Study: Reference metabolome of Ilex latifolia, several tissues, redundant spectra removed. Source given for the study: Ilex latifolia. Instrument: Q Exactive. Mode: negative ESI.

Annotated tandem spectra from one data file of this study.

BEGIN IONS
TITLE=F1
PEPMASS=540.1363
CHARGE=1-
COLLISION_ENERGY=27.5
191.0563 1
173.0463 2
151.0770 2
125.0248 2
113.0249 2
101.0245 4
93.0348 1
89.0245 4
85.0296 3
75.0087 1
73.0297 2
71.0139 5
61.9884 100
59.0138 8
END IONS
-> Formula only (level 4): ion C23H26NO14-; adduct uncertain.
Annotated peaks: 59.0138 C2H3O2- | 71.0139 C3H3O2- | 101.0245 C4H5O3-

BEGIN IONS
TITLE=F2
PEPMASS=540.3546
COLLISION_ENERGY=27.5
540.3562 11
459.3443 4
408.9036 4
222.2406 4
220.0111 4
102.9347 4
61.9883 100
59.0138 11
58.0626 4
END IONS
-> Unassigned.

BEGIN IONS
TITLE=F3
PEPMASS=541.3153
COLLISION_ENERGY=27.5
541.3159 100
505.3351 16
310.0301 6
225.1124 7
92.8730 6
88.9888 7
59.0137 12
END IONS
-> No annotation.
